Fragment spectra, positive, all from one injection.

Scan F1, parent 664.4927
55.0549|5 <C4H7+>, 57.0706|13 <C4H9+>, 60.0815|5 <C3H10N+>, 67.0548|8 <C5H7+>, 69.0705|6 <C5H9+>, 71.0733|2, 71.0861|9 <C5H11+>, 79.0547|2, 81.0703|10 <C6H9+>, 83.0859|4 <C6H11+>, 85.1015|5 <C6H13+>, 86.0969|25 <C5H12N+>, 87.1002|2, 93.0701|2, 95.0858|10 <C7H11+>, 97.1015|2, 98.9844|3, 104.1071|2, 109.1014|5 <C8H13+>, 123.1168|2, 124.9998|19 <C2H6O4P+>, 137.0459|5, 146.9818|5, 184.0732|100 <C5H15NO4P+>, 185.0768|6, 264.2675|2, 268.2622|2, 523.4716|28 <C33H63O4+>, 524.4764|9, 542.4902|12
Call: Ion formula C35H71NO8P+; adduct and structure open. Class: Glycerophospholipids. Retention time: 227 s.

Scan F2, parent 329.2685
55.0550|39 <C4H7+>, 57.0706|24 <C4H9+>, 67.0548|82 <C5H7+>, 69.0705|44 <C5H9+>, 79.0547|61 <C6H7+>, 81.0704|100 <C6H9+>, 83.0859|34 <C6H11+>, 91.0546|78 <C7H7+>, 93.0702|96 <C7H9+>, 95.0859|74 <C7H11+>, 105.0701|73 <C8H9+>, 107.0858|64 <C8H11+>, 109.1013|41 <C8H13+>, 117.0700|47 <C9H9+>, 119.0857|72 <C9H11+>, 121.1012|64 <C9H13+>, 123.1170|18 <C9H15+>, 131.0855|72 <C10H11+>, 133.1012|61 <C10H13+>, 135.1168|35 <C10H15+>, 143.0854|19 <C11H11+>, 145.1011|55 <C11H13+>, 147.1168|44 <C11H15+>, 149.1323|19 <C11H17+>, 157.1009|18 <C12H13+>, 159.1165|33 <C12H15+>, 161.1324|39 <C12H17+>, 163.1479|24 <C12H19+>, 171.1167|19 <C13H15+>, 173.1324|37 <C13H17+>, 175.1479|34 <C13H19+>, 187.1482|20, 201.1636|25, 215.1790|20 <C16H23+>, 237.2209|23 <C16H29O+ loss of C3H8O3>, 311.2343|18
Call: Ion formula C19H37O4+; adduct and structure open. Retention time: 193 s.

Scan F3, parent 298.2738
55.0549|37 <C4H7+>, 56.0501|15 <C3H6N+>, 57.0705|6 <C4H9+>, 67.0548|80 <C5H7+>, 69.0704|38 <C5H9+>, 71.0497|13 <C4H7O+>, 79.0547|28 <C6H7+>, 81.0704|98 <C6H9+>, 82.0656|8 <C5H8N+>, 83.0860|22 <C6H11+>, 85.0652|8 <C5H9O+>, 91.0545|13 <C7H7+>, 93.0702|29 <C7H9+>, 95.0858|80 <C7H11+>, 97.0651|7 <C6H9O+>, 97.1015|13 <C7H13+>, 105.0701|16 <C8H9+>, 107.0856|24 <C8H11+>, 109.1013|39 <C8H13+>, 119.0856|10 <C9H11+>, 121.1012|22 <C9H13+>, 123.1170|19 <C9H15+>, 131.0855|9 <C10H11+>, 133.1012|9 <C10H13+>, 135.1168|17 <C10H15+>, 137.1324|9 <C10H17+>, 145.1010|34 <C11H13+>, 147.1167|11 <C11H15+>, 149.1322|7 <C11H17+>, 161.1324|10 <C12H17+>, 243.2107|8, 261.2208|15, 279.2314|61, 280.2349|11, 280.2627|100 <C18H34NO+ loss of H2O>, 281.2669|18
Call: Ion formula C18H36NO2+; adduct and structure open. Retention time: 167 s.

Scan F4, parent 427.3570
55.0549|12 <C4H7+>, 57.0706|10 <C4H9+>, 67.0548|7 <C5H7+>, 69.0704|34 <C5H9+>, 71.0860|7 <C5H11+>, 81.0703|13 <C6H9+>, 83.0860|15 <C6H11+>, 85.0289|32 <C4H5O2+>, 93.0703|6 <C7H9+>, 95.0859|14 <C7H11+>, 97.1016|6 <C7H13+>, 105.0704|5 <C8H9+>, 107.0858|9 <C8H11+>, 109.1015|9 <C8H13+>, 119.0857|6 <C9H11+>, 120.0807|4, 121.1013|6 <C9H13+>, 123.1167|4, 133.1011|4, 135.0805|3, 135.1164|4 <C10H15+>, 137.0962|7 <C9H13O+>, 147.1166|3, 149.0960|10 <C10H13O+>, 159.1170|3, 163.1116|5 <C11H15O+>, 165.0909|100 <C10H13O2+>, 166.0953|9, 177.0910|6 <C11H13O2+>, 191.1066|7 <C12H15O2+>, 203.1067|6 <C13H15O2+>, 205.1218|10 <C13H17O2+>, 215.1797|3, 380.3871|4, 409.3461|5 <C29H45O+ loss of H2O>, 427.3564|17 <precursor>
Call: Ion formula C29H47O2+; adduct and structure open. Class: Prenol lipids. Retention time: 199 s.

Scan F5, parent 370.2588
55.0550|12 <C4H7+>, 57.0706|11 <C4H9+>, 60.0814|9 <C3H10N+>, 67.0548|24 <C5H7+>, 69.0704|17 <C5H9+>, 71.0861|10 <C5H11+>, 72.0813|6 <C4H10N+>, 79.0547|17 <C6H7+>, 81.0340|6 <C5H5O+>, 81.0703|31 <C6H9+>, 83.0859|11 <C6H11+>, 84.0812|10 <C5H10N+>, 85.0288|100 <C4H5O2+>, 91.0546|15 <C7H7+>, 93.0702|17 <C7H9+>, 95.0495|6 <C6H7O+>, 95.0859|28 <C7H11+>, 97.1014|8 <C7H13+>, 105.0701|21 <C8H9+>, 107.0858|15 <C8H11+>, 109.1014|19 <C8H13+>, 117.0700|7 <C9H9+>, 119.0856|14 <C9H11+>, 121.1012|11 <C9H13+>, 123.1171|7 <C9H15+>, 131.0856|11 <C10H11+>, 133.1013|14 <C10H13+>, 135.1168|13 <C10H15+>, 145.1009|11 <C11H13+>, 147.1167|31 <C11H15+>, 149.1323|6 <C11H17+>, 159.1166|7 <C12H15+>, 161.1323|13 <C12H17+>, 268.2630|52 <C17H34NO+>, 325.2519|12, 353.2460|8
Call: [M+H]+ of CAR 13:2;O, C20H35NO5 (rule-based lipid annotation). Retention time: 169 s.

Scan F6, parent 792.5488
57.0706|2, 60.0815|6 <C3H10N+>, 67.0548|3, 69.0705|2, 71.0735|4, 71.0861|2, 79.0548|1, 81.0704|3, 83.0860|1, 85.1018|1, 86.0969|31 <C5H12N+>, 87.1001|3, 91.0547|1, 93.0702|1, 95.0859|2, 98.9845|4, 104.1072|3, 124.9999|23 <C2H6O4P+>, 126.0035|1, 146.9814|1, 184.0733|100 <C5H15NO4P+>, 185.0768|11, 186.0778|4, 605.5499|2, 606.5535|3, 651.5400|1
Call: Best ion formula, uncertain: C45H79NO8P+. Retention time: 222 s.

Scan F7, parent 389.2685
55.0549|19 <C4H7+>, 67.0548|36 <C5H7+>, 69.0704|19 <C5H9+>, 70.0657|24, 79.0547|22 <C6H7+>, 81.0704|58 <C6H9+>, 84.0811|20, 85.0289|99 <C4H5O2+>, 91.0547|32 <C7H7+>, 93.0702|38 <C7H9+>, 95.0859|48 <C7H11+>, 97.0651|93 <C6H9O+>, 105.0700|41 <C8H9+>, 107.0859|35 <C8H11+>, 109.0650|100 <C7H9O+>, 109.1017|23 <C8H13+>, 119.0855|43 <C9H11+>, 121.1014|25 <C9H13+>, 123.0807|27 <C8H11O+>, 131.0854|28 <C10H11+>, 133.1010|30 <C10H13+>, 135.1169|20 <C10H15+>, 145.1006|35 <C11H13+>, 147.1167|26 <C11H15+>, 149.0232|84 <C8H5O3+>, 157.1012|21 <C12H13+>, 159.1169|33 <C12H15+>, 161.1323|28 <C12H17+>, 171.1169|19 <C13H15+>, 185.1325|19 <C14H17+>, 353.2467|49 <C24H33O2+ loss of 2 H2O>, 355.2623|39, 370.2788|25, 371.2556|48, 373.2740|25, 389.2679|97 <precursor>
Call: Precursor ion composition C24H37O4+; no structure assigned. Retention time: 166 s.

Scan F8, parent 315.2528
55.0549|26 <C4H7+>, 57.0705|8 <C4H9+>, 60.0450|7, 67.0548|76 <C5H7+>, 69.0704|30 <C5H9+>, 71.0496|10 <C4H7O+>, 79.0548|32 <C6H7+>, 81.0704|100 <C6H9+>, 82.0736|7, 83.0860|19 <C6H11+>, 85.0652|10 <C5H9O+>, 91.0546|16 <C7H7+>, 93.0703|37 <C7H9+>, 95.0859|91 <C7H11+>, 97.1014|11 <C7H13+>, 105.0700|15 <C8H9+>, 107.0858|23 <C8H11+>, 109.1014|54 <C8H13+>, 119.0857|12 <C9H11+>, 121.1012|25 <C9H13+>, 123.1170|20 <C9H15+>, 131.0858|11 <C10H11+>, 133.1011|11 <C10H13+>, 135.1167|14 <C10H15+>, 137.1329|10 <C10H17+>, 145.1011|9 <C11H13+>, 147.1167|13 <C11H15+>, 149.1326|6 <C11H17+>, 159.0803|7, 161.1323|12 <C12H17+>, 243.2099|12, 261.2208|23 <C18H29O+ loss of 3 H2O>, 279.2313|87 <C18H31O2+ loss of 2 H2O>, 280.2355|13, 297.2416|22 <C18H33O3+ loss of H2O>, 299.2005|14
Call: Likely formula C18H34O4 ([M+H]+, ion C18H35O4+). Class: Fatty Acyls. Retention time: 167 s.

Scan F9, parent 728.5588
55.0549|35 <C4H7+>, 57.0342|20 <C3H5O+>, 57.0706|33 <C4H9+>, 67.0548|47 <C5H7+>, 69.0342|6 <C4H5O+>, 69.0704|44 <C5H9+>, 71.0861|18 <C5H11+>, 79.0547|20 <C6H7+>, 81.0703|49 <C6H9+>, 83.0860|26 <C6H11+>, 85.1016|9 <C6H13+>, 86.0968|21 <C5H12N+>, 91.0545|11 <C7H7+>, 93.0702|24 <C7H9+>, 95.0858|43 <C7H11+>, 97.0651|8 <C6H9O+>, 97.1015|16 <C7H13+>, 107.0856|12 <C8H11+>, 109.1014|15 <C8H13+>, 121.1013|13 <C9H13+>, 123.1170|6 <C9H15+>, 124.9999|8, 135.1171|7 <C10H15+>, 146.9817|9 <C2H5NaO4P+>, 184.0731|42, 294.3154|8 <C20H40N+>, 337.2729|43, 338.2762|8, 339.2886|100, 340.2923|16, 363.2881|6 <C21H40NaO3+>, 365.3029|9 <C21H42NaO3+>, 390.2754|20 <C18H42NNaO4P+>, 392.2914|21, 587.5367|9 <C37H72NaO3+>, 589.5558|12 <C37H74NaO3+>
Call: Ion formula C39H80NNaO7P+; adduct and structure open. Class: Glycerophospholipids. Another ion of the same compound would help confirm this. Retention time: 278 s.

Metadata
Organism: Mus musculus
Mass spectrometer: Q Exactive Plus
Intestine segment position: B
Time: 10 days of treatment
Treatment: benznidazole
Health: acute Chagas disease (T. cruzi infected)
Material: large intestine tissue
Data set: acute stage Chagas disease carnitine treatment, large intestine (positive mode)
